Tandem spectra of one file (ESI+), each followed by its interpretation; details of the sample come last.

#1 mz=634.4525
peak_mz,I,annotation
103.0390,16,C4H7O3+
121.0647,24,C8H9O+
133.0858,100,C6H13O3+
147.0803,15,C10H11O+
165.0907,32,C10H13O2+
177.1118,24,C8H17O4+
209.1169,12,C12H17O3+
247.2053,47,C17H27O+
291.2316,76,C19H31O2+
522.4012,87,C27H56NO8+ (loss of C6H8O2)
-> Composition C33H64NO10+; not identified further. Likely class: Phenol ethers. (p = 1.00). Retention time: 1027 s.

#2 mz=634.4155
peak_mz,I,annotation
103.0390,100,C4H7O3+
121.0647,9,C8H9O+
133.0858,5,C6H13O3+
147.0651,10,C6H11O4+
147.0804,5,C10H11O+
165.0908,12,C10H13O2+
209.1168,4,C12H17O3+
233.1897,18,C16H25O+
235.1173,6,C10H19O6+
277.2162,30,C18H29O2+
-> C32H60NO11+; most likely C32H56O11 as [M+NH4]+. No structure assigned. (p = 0.92). Retention time: 962 s.
Possible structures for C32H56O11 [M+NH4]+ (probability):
  CC(C)(C)CC(C)(C)c1ccc(OCCOCCOCCOCCOCCOCCOCCOCCOCC(=O)O)cc1 (in silico) 0.16
  CCCCCCCCc1ccc(OCCOCCOCCOCCOCCOCCOCCOCCOCC(=O)O)cc1 0.07
  CCCCCCCCc1ccccc1OCCOCCOCCOCCOCCOCCOCCOCCOCC(=O)O 0.04
  other 0.73

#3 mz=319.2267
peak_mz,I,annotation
135.0804,97,C9H11O+ (loss of C11H20O2)
149.0597,64,C9H9O2+ (loss of C11H22O)
155.1430,45,C10H19O+ (loss of C10H12O2)
165.0908,35,C10H13O2+ (loss of C10H18O)
177.0909,47,C11H13O2+ (loss of C9H18O)
189.1272,50,C13H17O+ (loss of C7H14O2)
191.1065,100,C12H15O2+ (loss of C8H16O)
217.1222,60,C14H17O2+ (loss of C6H14O)
301.2153,48,C20H29O2+ (loss of H2O)
319.2256,92,C20H31O3+ (precursor)
-> Ion formula probably C20H31O3+. (p = 0.80). Retention time: 1006 s.

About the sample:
Sample origin: Homo sapiens
Mass spectrometer: LTQ Orbitrap Velos
Preparation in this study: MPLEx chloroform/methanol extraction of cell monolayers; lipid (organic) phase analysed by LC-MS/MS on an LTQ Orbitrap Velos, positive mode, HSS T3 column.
Run details: method: lipidomics LC-MS/MS positive mode, HSS T3 column, LTQ Orbitrap Velos; time: 36 h; material: primary human airway epithelial cells; treatment: mock infection
Data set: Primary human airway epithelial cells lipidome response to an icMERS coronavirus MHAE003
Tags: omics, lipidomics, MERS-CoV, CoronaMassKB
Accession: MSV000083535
